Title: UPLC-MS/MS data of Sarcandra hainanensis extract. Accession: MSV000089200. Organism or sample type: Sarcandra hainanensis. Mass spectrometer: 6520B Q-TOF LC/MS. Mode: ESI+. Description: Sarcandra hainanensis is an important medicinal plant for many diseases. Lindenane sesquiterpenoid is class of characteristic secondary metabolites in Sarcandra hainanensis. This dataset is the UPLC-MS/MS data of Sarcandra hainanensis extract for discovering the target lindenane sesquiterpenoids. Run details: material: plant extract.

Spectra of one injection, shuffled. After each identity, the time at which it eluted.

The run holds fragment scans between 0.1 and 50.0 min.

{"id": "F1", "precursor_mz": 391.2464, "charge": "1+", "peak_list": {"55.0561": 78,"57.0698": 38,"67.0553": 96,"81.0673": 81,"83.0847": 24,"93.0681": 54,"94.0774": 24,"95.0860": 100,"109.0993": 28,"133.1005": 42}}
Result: The ion is C23H35O5+. RT 40.3 min.
Annotated peaks: 57.0698 C4H9+; 67.0553 C5H7+; 83.0847 C6H11+; 93.0681 C7H9+; 95.0860 C7H11+; 109.0993 C8H13+

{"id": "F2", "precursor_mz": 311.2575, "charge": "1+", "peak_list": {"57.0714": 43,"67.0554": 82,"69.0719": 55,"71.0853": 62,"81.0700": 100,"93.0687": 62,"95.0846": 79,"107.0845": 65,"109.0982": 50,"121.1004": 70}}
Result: The ion is C19H35O3+. Likely class: Fatty Acyls. RT 40.1 min.
Annotated peaks: 67.0554 C5H7+; 71.0853 C5H11+; 81.0700 C6H9+; 93.0687 C7H9+; 95.0846 C7H11+; 107.0845 C8H11+

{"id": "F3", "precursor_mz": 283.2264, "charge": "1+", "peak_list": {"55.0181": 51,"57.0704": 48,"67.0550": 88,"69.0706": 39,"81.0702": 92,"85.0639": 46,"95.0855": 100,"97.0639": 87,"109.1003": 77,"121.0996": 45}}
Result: The ion is C17H31O3+. RT 42.5 min.
Annotated peaks: 55.0181 C3H3O+; 57.0704 C4H9+; 67.0550 C5H7+; 69.0706 C5H9+; 81.0702 C6H9+; 85.0639 C5H9O+; 95.0855 C7H11+; 97.0639 C6H9O+; 109.1003 C8H13+

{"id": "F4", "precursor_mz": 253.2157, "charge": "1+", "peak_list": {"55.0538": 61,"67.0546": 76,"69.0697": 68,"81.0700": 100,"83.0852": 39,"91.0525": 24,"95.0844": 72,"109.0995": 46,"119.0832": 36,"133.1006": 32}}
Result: The ion is C16H29O2+. RT 43.9 min.
Annotated peaks: 55.0538 C4H7+; 67.0546 C5H7+; 69.0697 C5H9+; 81.0700 C6H9+; 83.0852 C6H11+; 91.0525 C7H7+; 95.0844 C7H11+; 109.0995 C8H13+

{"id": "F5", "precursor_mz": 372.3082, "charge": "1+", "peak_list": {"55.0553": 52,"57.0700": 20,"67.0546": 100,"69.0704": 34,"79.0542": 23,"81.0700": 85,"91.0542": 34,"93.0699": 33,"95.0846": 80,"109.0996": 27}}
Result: C21H42NO4+; most likely C21H38O4 as [M+NH4]+. No structure assigned. RT 40.1 min.
Annotated peaks: 55.0553 C4H7+; 57.0700 C4H9+; 67.0546 C5H7+; 69.0704 C5H9+; 79.0542 C6H7+; 81.0700 C6H9+; 91.0542 C7H7+; 93.0699 C7H9+; 95.0846 C7H11+; 109.0996 C8H13+

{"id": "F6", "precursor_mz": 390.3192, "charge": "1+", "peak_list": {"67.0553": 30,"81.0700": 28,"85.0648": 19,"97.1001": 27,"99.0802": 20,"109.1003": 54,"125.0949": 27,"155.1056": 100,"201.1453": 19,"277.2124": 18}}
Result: C21H44NO5+; most likely C21H40O5 as [M+NH4]+. No structure assigned. Likely class: Fatty Acyls. RT 39.6 min.
Annotated peaks: 67.0553 C5H7+; 81.0700 C6H9+; 85.0648 C5H9O+; 97.1001 C7H13+; 99.0802 C6H11O+; 109.1003 C8H13+; 125.0949 C8H13O+; 155.1056 C9H15O2+; 277.2124 C18H29O2+

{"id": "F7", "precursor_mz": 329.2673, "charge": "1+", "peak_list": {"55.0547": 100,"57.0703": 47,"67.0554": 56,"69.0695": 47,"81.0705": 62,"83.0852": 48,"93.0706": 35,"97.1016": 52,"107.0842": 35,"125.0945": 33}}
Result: C19H37O4+; most likely C19H36O4 as [M+H]+. No structure assigned. Likely class: Fatty Acyls. RT 43.0 min.
Annotated peaks: 55.0547 C4H7+; 57.0703 C4H9+; 67.0554 C5H7+; 69.0695 C5H9+; 81.0705 C6H9+; 83.0852 C6H11+; 93.0706 C7H9+; 97.1016 C7H13+; 107.0842 C8H11+; 125.0945 C8H13O+

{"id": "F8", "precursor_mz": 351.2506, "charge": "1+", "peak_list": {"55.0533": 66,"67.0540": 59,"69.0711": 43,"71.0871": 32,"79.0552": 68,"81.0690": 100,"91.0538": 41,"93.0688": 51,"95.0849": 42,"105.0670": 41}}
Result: C21H35O4+; most likely C21H34O4 as [M+H]+. No structure assigned. RT 38.8 min.
Annotated peaks: 55.0533 C4H7+; 67.0540 C5H7+; 69.0711 C5H9+; 79.0552 C6H7+; 81.0690 C6H9+; 91.0538 C7H7+; 93.0688 C7H9+; 95.0849 C7H11+

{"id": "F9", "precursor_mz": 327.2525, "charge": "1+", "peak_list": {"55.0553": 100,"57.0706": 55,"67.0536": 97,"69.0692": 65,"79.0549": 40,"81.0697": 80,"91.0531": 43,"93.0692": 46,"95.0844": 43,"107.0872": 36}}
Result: C19H35O4+; most likely C19H34O4 as [M+H]+. No structure assigned. RT 42.7 min.
Annotated peaks: 55.0553 C4H7+; 57.0706 C4H9+; 67.0536 C5H7+; 69.0692 C5H9+; 79.0549 C6H7+; 81.0697 C6H9+; 91.0531 C7H7+; 93.0692 C7H9+; 95.0844 C7H11+

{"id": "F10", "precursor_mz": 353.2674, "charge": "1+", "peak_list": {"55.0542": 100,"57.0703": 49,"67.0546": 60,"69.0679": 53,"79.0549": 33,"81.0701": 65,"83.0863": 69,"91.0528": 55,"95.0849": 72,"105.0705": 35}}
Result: C21H37O4+; most likely C21H36O4 as [M+H]+. No structure assigned. RT 41.6 min.
Annotated peaks: 55.0542 C4H7+; 57.0703 C4H9+; 67.0546 C5H7+; 79.0549 C6H7+; 81.0701 C6H9+; 83.0863 C6H11+; 91.0528 C7H7+; 95.0849 C7H11+; 105.0705 C8H9+

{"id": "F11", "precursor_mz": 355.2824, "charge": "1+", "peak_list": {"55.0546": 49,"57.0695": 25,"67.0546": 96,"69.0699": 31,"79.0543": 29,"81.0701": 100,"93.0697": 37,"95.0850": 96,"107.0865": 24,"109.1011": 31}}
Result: Tentative: MG 18:2 (C21H38O4, [M+H]+). RT 43.3 min.
Annotated peaks: 55.0546 C4H7+; 57.0695 C4H9+; 67.0546 C5H7+; 69.0699 C5H9+; 79.0543 C6H7+; 81.0701 C6H9+; 93.0697 C7H9+; 95.0850 C7H11+; 107.0865 C8H11+; 109.1011 C8H13+

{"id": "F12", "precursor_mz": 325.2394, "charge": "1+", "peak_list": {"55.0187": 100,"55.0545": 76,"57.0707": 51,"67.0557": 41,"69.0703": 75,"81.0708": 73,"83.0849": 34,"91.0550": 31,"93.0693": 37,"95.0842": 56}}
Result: The ion is C19H33O4+. RT 43.7 min.
Annotated peaks: 55.0187 C3H3O+; 55.0545 C4H7+; 57.0707 C4H9+; 69.0703 C5H9+; 81.0708 C6H9+; 83.0849 C6H11+; 91.0550 C7H7+; 93.0693 C7H9+; 95.0842 C7H11+

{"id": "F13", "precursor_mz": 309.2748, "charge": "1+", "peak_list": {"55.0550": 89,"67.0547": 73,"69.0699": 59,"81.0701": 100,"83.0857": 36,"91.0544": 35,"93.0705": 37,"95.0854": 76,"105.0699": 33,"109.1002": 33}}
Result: The ion is C20H37O2+. RT 42.3 min.
Annotated peaks: 55.0550 C4H7+; 67.0547 C5H7+; 69.0699 C5H9+; 81.0701 C6H9+; 83.0857 C6H11+; 91.0544 C7H7+; 93.0705 C7H9+; 95.0854 C7H11+; 105.0699 C8H9+; 109.1002 C8H13+

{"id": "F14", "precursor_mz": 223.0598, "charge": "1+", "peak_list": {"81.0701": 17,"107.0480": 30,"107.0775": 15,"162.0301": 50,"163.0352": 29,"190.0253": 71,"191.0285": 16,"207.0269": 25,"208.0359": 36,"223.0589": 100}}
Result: The ion is C11H11O5+. Likely class: Coumarins and derivatives. RT 39.2 min.
Chance of each structure for C11H10O5 [M+H]+: Leptodactylone, COc1cc(OC)c2ccc(=O)oc2c1O 11%; Fraxidin, COc1cc2ccc(=O)oc2c(O)c1OC 11%; Isofraxidin, COc1cc2ccc(=O)oc2c(OC)c1O 10%; other 68%
Annotated peaks: 107.0480 C7H7O+; 207.0269 C10H7O5+ (loss of CH4); 223.0589 C11H11O5+ (precursor)

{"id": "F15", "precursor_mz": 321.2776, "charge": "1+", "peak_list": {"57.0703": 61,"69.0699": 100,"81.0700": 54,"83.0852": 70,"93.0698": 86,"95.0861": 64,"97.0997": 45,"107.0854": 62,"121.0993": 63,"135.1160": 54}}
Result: The ion is C21H37O2+. RT 44.1 min.
Annotated peaks: 57.0703 C4H9+; 69.0699 C5H9+; 81.0700 C6H9+; 83.0852 C6H11+; 93.0698 C7H9+; 95.0861 C7H11+; 97.0997 C7H13+; 107.0854 C8H11+; 135.1160 C10H15+

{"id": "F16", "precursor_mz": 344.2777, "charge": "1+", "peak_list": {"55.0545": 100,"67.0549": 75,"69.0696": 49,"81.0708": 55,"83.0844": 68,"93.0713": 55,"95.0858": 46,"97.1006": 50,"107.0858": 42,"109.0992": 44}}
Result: C19H38NO4+; most likely C19H34O4 as [M+NH4]+. No structure assigned. RT 42.9 min.
Annotated peaks: 55.0545 C4H7+; 67.0549 C5H7+; 69.0696 C5H9+; 81.0708 C6H9+; 83.0844 C6H11+; 95.0858 C7H11+; 97.1006 C7H13+; 107.0858 C8H11+; 109.0992 C8H13+

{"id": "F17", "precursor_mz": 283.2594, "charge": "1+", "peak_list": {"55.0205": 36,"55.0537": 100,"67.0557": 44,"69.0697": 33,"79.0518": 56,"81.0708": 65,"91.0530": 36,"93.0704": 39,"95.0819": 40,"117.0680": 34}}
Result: The ion is C18H35O2+. Likely class: Fatty Acyls. RT 43.3 min.
Annotated peaks: 55.0537 C4H7+; 69.0697 C5H9+; 81.0708 C6H9+; 91.0530 C7H7+; 93.0704 C7H9+
